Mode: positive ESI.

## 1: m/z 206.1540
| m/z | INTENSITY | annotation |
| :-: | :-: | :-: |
| 88.0758 | 41.58 | C4H10NO+ (C9H10 lost) |
| 91.0541 | 8.30 | C7H7+ (C6H13NO lost) |
| 105.0699 | 6.95 | C8H9+ (C5H11NO lost) |
| 107.0494 | 3.85 |  |
| 119.0856 | 96.97 | C9H11+ (C4H9NO lost) |
| 122.0967 | 6.58 | C8H12N+ (C5H8O lost) |
| 124.0392 | 4.64 |  |
| 128.1071 | 10.53 | C7H14NO+ (C6H6 lost) |
| 206.1542 | 100.00 | precursor |
Annotation: C13H20NO+; most likely C13H19NO as [M+H]+. No structure assigned. (p = 0.86). It comes off at 3.9 min.

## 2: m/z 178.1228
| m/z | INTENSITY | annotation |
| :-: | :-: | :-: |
| 79.0545 | 8.86 | C6H7+ (C5H9NO lost) |
| 91.0543 | 4.80 | C7H7+ (C4H9NO lost) |
| 119.0492 | 12.65 | C8H7O+ (C3H9N lost) |
| 121.1012 | 4.00 | C9H13+ (C2H3NO lost) |
| 147.0805 | 48.29 | C10H11O+ (CH5N lost) |
| 178.1227 | 100.00 | precursor |
Annotation: Composition C11H16NO+; not identified further. (p = 1.00). It comes off at 3.7 min.

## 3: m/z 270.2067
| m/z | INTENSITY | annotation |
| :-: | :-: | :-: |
| 83.0857 | 7.24 | C6H11+ (C9H17NO3 lost) |
| 98.0965 | 3.12 |  |
| 100.1121 | 15.22 | C6H14N+ (C9H14O3 lost) |
| 107.0856 | 4.57 | C8H11+ (C7H17NO3 lost) |
| 124.1121 | 14.82 | C8H14N+ (C7H14O3 lost) |
| 125.0961 | 3.18 |  |
| 152.1071 | 29.83 | C9H14NO+ (C6H14O2 lost) |
| 170.1176 | 100.00 | C9H16NO2+ (C6H12O lost) |
| 252.1960 | 41.55 | C15H26NO2+ (H2O lost) |
| 270.2063 | 11.32 | precursor |
Annotation: C15H28NO3+; most likely C15H27NO3 as [M+H]+. No structure assigned. (p = 0.98). It comes off at 3.8 min.

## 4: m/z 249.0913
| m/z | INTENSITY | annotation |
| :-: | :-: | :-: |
| 91.0543 | 4.68 | C7H7+ (C10H6O2 lost) |
| 103.0543 | 73.44 | C8H7+ (C9H6O2 lost) |
| 115.0544 | 4.39 | C9H7+ (C8H6O2 lost) |
| 117.0702 | 3.31 |  |
| 131.0492 | 100.00 | C9H7O+ (C8H6O lost) |
| 133.0286 | 3.78 |  |
| 170.0962 | 3.10 |  |
| 171.1000 | 7.09 |  |
| 176.1068 | 3.65 |  |
| 178.0780 | 3.02 |  |
| 189.0915 | 3.32 |  |
| 193.1014 | 9.78 | C15H13+ (C2O2 lost) |
| 203.0858 | 5.62 | C16H11+ (CH2O2 lost) |
| 221.0963 | 21.23 | C16H13O+ (CO lost) |
| 231.0807 | 13.12 | C17H11O+ (H2O lost) |
| 249.0910 | 36.69 | precursor |
Annotation: Composition C17H13O2+; not identified further. (p = 1.00). It comes off at 3.8 min.

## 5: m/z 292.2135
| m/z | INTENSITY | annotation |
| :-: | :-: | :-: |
| 81.0701 | 75.54 | C6H9+ |
| 83.0856 | 3.12 |  |
| 85.0649 | 30.96 | C5H9O+ |
| 95.0856 | 71.68 | C7H11+ (C7H19NO5 lost) |
| 97.0649 | 3.90 |  |
| 99.0805 | 37.65 | C6H11O+ (C8H19NO4 lost) |
| 109.1012 | 8.47 | C8H13+ (C6H17NO5 lost) |
| 137.1325 | 23.79 | C10H17+ (C4H13NO5 lost) |
| 155.1431 | 100.00 | C10H19O+ (C4H11NO4 lost) |
| 210.1280 | 6.57 |  |
| 215.1642 | 27.64 | C12H23O3+ (C2H7NO2 lost) |
| 231.1015 | 11.51 |  |
| 239.1067 | 3.62 |  |
Annotation: C14H30NO5+; most likely C14H26O5 as [M+NH4]+. No structure assigned. (p = 0.90). It comes off at 3.9 min.

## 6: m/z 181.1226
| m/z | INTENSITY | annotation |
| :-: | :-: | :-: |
| 79.0544 | 2.06 |  |
| 81.0700 | 3.12 | C6H9+ (C5H8O2 lost) |
| 93.0699 | 4.86 | C7H9+ (C4H8O2 lost) |
| 95.0856 | 6.34 | C7H11+ (C4H6O2 lost) |
| 107.0856 | 9.30 | C8H11+ (C3H6O2 lost) |
| 111.9683 | 6.00 |  |
| 121.1012 | 14.83 | C9H13+ (C2H4O2 lost) |
| 123.0414 | 2.03 |  |
| 123.0805 | 59.33 | C8H11O+ (C3H6O lost) |
| 123.1162 | 1.87 |  |
| 125.0598 | 2.24 |  |
| 129.9791 | 2.93 |  |
| 135.1168 | 19.15 | C10H15+ (CH2O2 lost) |
| 139.0756 | 4.91 | C8H11O2+ (C3H6 lost) |
| 140.0683 | 5.24 |  |
| 145.1011 | 5.50 | C11H13+ (2 H2O lost) |
| 163.1118 | 17.14 | C11H15O+ (H2O lost) |
| 181.1223 | 100.00 | precursor |
Annotation: Composition C11H17O2+; not identified further. (p = 1.00). It comes off at 3.9 min.

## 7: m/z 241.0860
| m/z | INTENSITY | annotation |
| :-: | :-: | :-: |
| 91.0543 | 6.77 | C7H7+ (C8H6O3 lost) |
| 95.0856 | 7.94 |  |
| 100.1120 | 8.87 |  |
| 101.1154 | 6.86 |  |
| 105.0334 | 10.06 | C7H5O+ (C8H8O2 lost) |
| 107.0492 | 22.85 | C7H7O+ (C8H6O2 lost) |
| 123.0805 | 6.13 |  |
| 135.0441 | 100.00 | C8H7O2+ (C7H6O lost) |
| 141.0368 | 10.89 |  |
| 167.0854 | 14.29 | C13H11+ (C2H2O3 lost) |
| 181.1013 | 8.45 |  |
| 185.0961 | 12.54 | C13H13O+ (C2O2 lost) |
| 195.0803 | 10.58 | C14H11O+ (CH2O2 lost) |
| 205.1016 | 6.32 |  |
| 213.0912 | 12.48 | C14H13O2+ (CO lost) |
| 223.0765 | 7.35 | C15H11O2+ (H2O lost) |
| 223.1135 | 9.62 |  |
| 241.0860 | 92.38 | precursor |
Annotation: Ion formula probably C15H13O3+. (p = 0.82). It comes off at 3.7 min.

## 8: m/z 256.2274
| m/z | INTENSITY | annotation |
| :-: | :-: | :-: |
| 81.0700 | 5.18 | C6H9+ (C9H21NO2 lost) |
| 83.0857 | 11.17 | C6H11+ (C9H19NO2 lost) |
| 93.0699 | 4.11 | C7H9+ (C8H21NO2 lost) |
| 97.0649 | 3.55 | C6H9O+ (C9H21NO lost) |
| 97.1013 | 6.05 | C7H13+ (C8H17NO2 lost) |
| 100.1121 | 100.00 | C6H14N+ (C9H16O2 lost) |
| 121.1012 | 9.45 | C9H13+ (C6H17NO2 lost) |
| 139.1117 | 16.03 | C9H15O+ (C6H15NO lost) |
| 156.1385 | 10.21 | C9H18NO+ (C6H12O lost) |
| 210.1853 | 5.04 |  |
| 238.1816 | 3.08 |  |
| 238.2167 | 31.30 | C15H28NO+ (H2O lost) |
| 256.2274 | 88.33 | precursor |
Annotation: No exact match. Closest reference: 3-hydroxynonanoyl amylamine, CCCCCCC(O)CC(=O)NCCCCC ([M+H]+ 244.2271), shifted by +12.0000 (+C). Likely C15H29NO2, observed as [M+H]+. The link is tentative. It comes off at 3.8 min.

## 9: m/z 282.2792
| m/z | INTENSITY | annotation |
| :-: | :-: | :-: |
| 79.0545 | 6.94 | C6H7+ |
| 81.0701 | 15.81 | C6H9+ |
| 83.0857 | 10.72 | C6H11+ (C12H25NO lost) |
| 93.0700 | 15.48 | C7H9+ (C11H27NO lost) |
| 95.0856 | 24.00 | C7H11+ (C11H25NO lost) |
| 97.1013 | 26.10 | C7H13+ (C11H23NO lost) |
| 107.0856 | 29.20 | C8H11+ (C10H25NO lost) |
| 109.1013 | 36.74 | C8H13+ (C10H23NO lost) |
| 121.1012 | 26.76 | C9H13+ (C9H23NO lost) |
| 123.1168 | 15.59 | C9H15+ (C9H21NO lost) |
| 125.0962 | 6.76 | C8H13O+ (C10H23N lost) |
| 135.1169 | 30.47 | C10H15+ (C8H21NO lost) |
| 137.1324 | 5.97 | C10H17+ (C8H19NO lost) |
| 149.1326 | 25.54 | C11H17+ (C7H19NO lost) |
| 167.1432 | 7.06 | C11H19O+ (C7H17N lost) |
| 191.1795 | 22.29 |  |
| 209.1901 | 61.13 | C14H25O+ (C4H11N lost) |
| 282.2792 | 100.00 | precursor |
Annotation: Composition C18H36NO+; not identified further. (p = 0.98). It comes off at 3.9 min.

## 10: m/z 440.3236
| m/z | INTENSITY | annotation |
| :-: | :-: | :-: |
| 86.0965 | 7.78 |  |
| 91.0543 | 8.25 | C7H7+ |
| 93.0699 | 8.79 | C7H9+ |
| 97.0648 | 19.73 | C6H9O+ |
| 105.0701 | 5.51 | C8H9+ |
| 107.0630 | 6.20 |  |
| 115.0755 | 100.00 | C6H11O2+ |
| 117.0912 | 53.22 | C6H13O2+ |
| 121.1014 | 5.76 | C9H13+ |
| 123.0803 | 7.04 | C8H11O+ |
| 135.0803 | 6.51 | C9H11O+ |
| 164.7991 | 7.32 |  |
| 171.0783 | 10.15 |  |
| 173.1176 | 9.66 | C9H17O3+ |
| 175.1330 | 18.51 | C9H19O3+ |
| 181.0008 | 5.87 |  |
| 211.1448 | 12.83 |  |
| 347.2420 | 7.76 | C18H35O6+ (C3H11NO2 lost) |
Annotation: C21H46NO8+; most likely C21H42O8 as [M+NH4]+. No structure assigned. (p = 0.93). It comes off at 3.7 min.
Chance of each structure for C21H42O8 [M+NH4]+: 13% CC(O)COC(C)COC(C)COC(C)COC(C)COC(C)COCC1CO1 (in silico); 87% something else

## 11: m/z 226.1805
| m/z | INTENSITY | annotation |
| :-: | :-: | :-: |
| 81.0702 | 18.65 | C6H9+ (C7H15NO2 lost) |
| 83.0857 | 17.13 | C6H11+ (C7H13NO2 lost) |
| 84.9599 | 9.45 |  |
| 90.9767 | 9.95 |  |
| 93.0700 | 6.38 | C7H9+ (C6H15NO2 lost) |
| 95.0854 | 17.32 | C7H11+ (C6H13NO2 lost) |
| 97.1012 | 11.58 | C7H13+ (C6H11NO2 lost) |
| 107.0855 | 11.55 | C8H11+ (C5H13NO2 lost) |
| 121.1013 | 13.00 | C9H13+ (C4H11NO2 lost) |
| 143.9966 | 6.97 |  |
| 162.0071 | 12.19 |  |
| 163.1484 | 27.00 | C12H19+ (CH5NO2 lost) |
| 173.1325 | 7.93 | C13H17+ (2 H2O + NH3 lost) |
| 180.1748 | 51.03 | C12H22N+ (CH2O2 lost) |
| 181.1588 | 9.22 | C12H21O+ (CH3NO lost) |
| 198.1859 | 8.60 | C12H24NO+ (CO lost) |
| 208.1695 | 14.61 | C13H22NO+ (H2O lost) |
| 226.1803 | 100.00 | precursor |
Annotation: Composition C13H24NO2+; not identified further. (p = 1.00). It comes off at 3.8 min.
Chance of each structure: 9% 13-amino-13-oxotridecanoic acid, NC(=O)CCCCCCCCCCCC(=O)O as [M+H-H2O]+ (in silico); 3% azacyclotetradecane-2,14-dione, O=C1CCCCCCCCCCCC(=O)N1 as [M+H]+; 3% 12-(methylamino)-12-oxododecanoic acid, CNC(=O)CCCCCCCCCCC(=O)O as [M+H-H2O]+; 85% something else

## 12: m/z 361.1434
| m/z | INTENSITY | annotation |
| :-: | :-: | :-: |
| 91.0546 | 26.55 | C7H7+ |
| 97.0652 | 20.30 | C6H9O+ |
| 105.0340 | 26.34 | C7H5O+ |
| 107.0492 | 44.49 | C7H7O+ |
| 116.0710 | 23.64 |  |
| 121.0655 | 19.22 | C8H9O+ |
| 129.0702 | 19.97 | C10H9+ |
| 155.0865 | 18.07 | C12H11+ |
| 169.1017 | 21.84 | C13H13+ (C10H8O4 lost) |
| 179.0862 | 27.32 | C14H11+ (C9H10O4 lost) |
| 197.0958 | 73.89 | C14H13O+ (C9H8O3 lost) |
| 202.0690 | 22.53 |  |
| 225.0911 | 100.00 | C15H13O2+ (C8H8O2 lost) |
| 239.1077 | 17.72 | C16H15O2+ (C7H6O2 lost) |
| 253.0859 | 78.16 | C16H13O3+ (C7H8O lost) |
| 303.1577 | 27.98 |  |
| 343.1324 | 99.00 | C23H19O3+ (H2O lost) |
| 361.1484 | 84.99 |  |
Annotation: Composition C23H21O4+; not identified further. Possibly formed in the source. (p = 0.99). It comes off at 3.8 min.

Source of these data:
Sample origin: Marinobacter
Mass spectrometer: Q Exactive
Study design: Small molecules were examined in the inhibitory zone of Marinobacter cultures. Cultures appear to be grown with and without 3 mM iron, with A and B series replicates, and compared by LC-MS/MS.
Preparation in this study: C18 reversed-phase UHPLC on a Thermo Q Exactive, positive polarity data-dependent MS/MS.
Dataset: Bacterial inhibitory zone exp 20190118
MassIVE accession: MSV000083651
